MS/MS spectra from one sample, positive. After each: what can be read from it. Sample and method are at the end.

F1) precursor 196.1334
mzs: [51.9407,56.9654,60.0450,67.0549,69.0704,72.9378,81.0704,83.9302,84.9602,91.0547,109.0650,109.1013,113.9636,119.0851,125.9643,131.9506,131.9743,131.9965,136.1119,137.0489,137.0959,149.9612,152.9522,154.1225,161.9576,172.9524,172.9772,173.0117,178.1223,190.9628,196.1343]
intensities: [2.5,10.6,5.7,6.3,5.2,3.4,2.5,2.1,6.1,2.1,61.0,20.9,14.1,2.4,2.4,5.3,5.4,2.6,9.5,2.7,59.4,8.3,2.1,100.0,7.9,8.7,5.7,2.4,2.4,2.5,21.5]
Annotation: The ion is C11H18NO2+. Estimated probability 1.00. Eluted at 2.6 min.
Fragment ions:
60.0450 C2H6NO+
67.0549 C5H7+
69.0704 C5H9+
109.0650 C7H9O+ loss of C4H9NO
109.1013 C8H13+ loss of C3H5NO2
136.1119 C9H14N+ loss of C2H4O2
137.0959 C9H13O+ loss of C2H5NO
154.1225 C9H16NO+ loss of C2H2O
196.1343 C11H18NO2+ precursor

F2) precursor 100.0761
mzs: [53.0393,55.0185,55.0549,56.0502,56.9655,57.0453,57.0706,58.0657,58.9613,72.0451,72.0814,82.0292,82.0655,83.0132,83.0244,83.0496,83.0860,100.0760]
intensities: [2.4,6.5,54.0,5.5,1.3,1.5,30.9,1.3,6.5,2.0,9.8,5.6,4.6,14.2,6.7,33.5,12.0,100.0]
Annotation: The ion is C5H10NO+. Estimated probability 1.00. Eluted at 4.2 min.
Fragment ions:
53.0393 C4H5+ loss of CH5NO
55.0185 C3H3O+ loss of C2H7N
55.0549 C4H7+ loss of CH3NO
56.0502 C3H6N+ loss of C2H4O
57.0706 C4H9+ loss of HNCO
72.0814 C4H10N+ loss of CO
82.0655 C5H8N+ loss of H2O
83.0496 C5H7O+ loss of NH3
100.0760 C5H10NO+ precursor

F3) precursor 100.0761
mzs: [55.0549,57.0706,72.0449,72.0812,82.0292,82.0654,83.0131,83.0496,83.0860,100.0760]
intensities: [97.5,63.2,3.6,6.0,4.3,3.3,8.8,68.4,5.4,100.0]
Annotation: The ion is C5H10NO+. Estimated probability 1.00. Eluted at 3.7 min.
Fragment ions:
55.0549 C4H7+ loss of CH3NO
57.0706 C4H9+ loss of HNCO
72.0812 C4H10N+ loss of CO
83.0496 C5H7O+ loss of NH3
100.0760 C5H10NO+ precursor

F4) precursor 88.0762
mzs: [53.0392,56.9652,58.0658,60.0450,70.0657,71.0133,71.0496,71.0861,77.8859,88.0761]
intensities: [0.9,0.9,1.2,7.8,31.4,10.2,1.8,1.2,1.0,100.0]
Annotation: C4H10NO+; most likely C4H9NO as [M+H]+. No structure assigned. Estimated probability 0.90. Eluted at 2.6 min.
Chance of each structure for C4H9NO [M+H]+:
43% N-ethylacetamide, CCNC(C)=O
6% 3-methylazetidin-2-ol, CC1CNC1O
6% 1-methylazetidin-2-ol, CN1CCC1O
4% 2-methylazetidin-2-ol, CC1(O)CCN1
41% not listed
Fragment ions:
60.0450 C2H6NO+ loss of C2H4
70.0657 C4H8N+ loss of H2O
71.0496 C4H7O+ loss of NH3
88.0761 C4H10NO+ precursor

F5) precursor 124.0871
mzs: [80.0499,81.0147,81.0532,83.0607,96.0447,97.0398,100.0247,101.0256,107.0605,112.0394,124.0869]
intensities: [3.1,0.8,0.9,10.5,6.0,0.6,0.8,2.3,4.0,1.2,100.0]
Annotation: The ion is C6H10N3+. Likely class: Diazines. Estimated probability 1.00. Eluted at 3.6 min.
Fragment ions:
80.0499 C5H6N+ loss of CH4N2
83.0607 C4H7N2+ loss of C2H3N
107.0605 C6H7N2+ loss of NH3
124.0869 C6H10N3+ precursor

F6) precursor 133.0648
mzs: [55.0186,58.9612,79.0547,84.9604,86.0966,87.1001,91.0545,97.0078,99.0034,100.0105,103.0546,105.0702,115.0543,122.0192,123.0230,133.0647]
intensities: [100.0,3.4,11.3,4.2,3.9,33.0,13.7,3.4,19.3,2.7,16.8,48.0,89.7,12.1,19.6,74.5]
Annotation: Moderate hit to cinnamaldehyde, O=CC=Cc1ccccc1; C9H8O as [M+H]+. The formula is firmer than the structure. (Cinnamaldehydes). Eluted at 4.1 min.
Fragment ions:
55.0186 C3H3O+ loss of C6H6
79.0547 C6H7+ loss of C3H2O
91.0545 C7H7+ loss of C2H2O
103.0546 C8H7+ loss of CH2O
105.0702 C8H9+ loss of CO
115.0543 C9H7+ loss of H2O
133.0647 C9H9O+ precursor

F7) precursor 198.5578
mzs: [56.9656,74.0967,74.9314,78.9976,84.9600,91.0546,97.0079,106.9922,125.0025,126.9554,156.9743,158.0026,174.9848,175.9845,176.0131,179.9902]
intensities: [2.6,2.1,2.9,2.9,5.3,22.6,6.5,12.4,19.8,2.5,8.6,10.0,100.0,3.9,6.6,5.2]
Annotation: Not annotated. Eluted at 3.8 min.

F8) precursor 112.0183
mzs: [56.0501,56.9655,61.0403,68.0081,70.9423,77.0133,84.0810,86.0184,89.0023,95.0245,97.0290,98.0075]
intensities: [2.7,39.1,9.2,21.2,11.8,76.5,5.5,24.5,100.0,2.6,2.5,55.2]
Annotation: Unassigned. Eluted at 2.9 min.

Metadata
Instrument: Q Exactive Plus
Preparation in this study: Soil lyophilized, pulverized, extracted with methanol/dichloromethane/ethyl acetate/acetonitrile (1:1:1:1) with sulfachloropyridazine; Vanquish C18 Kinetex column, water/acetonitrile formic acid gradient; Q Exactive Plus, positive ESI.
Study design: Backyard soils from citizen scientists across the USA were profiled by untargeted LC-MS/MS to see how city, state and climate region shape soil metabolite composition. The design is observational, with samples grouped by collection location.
Run details: setting: city: Ladera Ranch; state: CA; method: C18 reverse phase, positive mode, Q Exactive Plus; extract: methanol/dichloromethane/ethyl acetate/acetonitrile 1:1:1:1; material: backyard soil
Title: Universtiy of Oklahoma USA soils 2019
Tags: soil, citizen science
Repository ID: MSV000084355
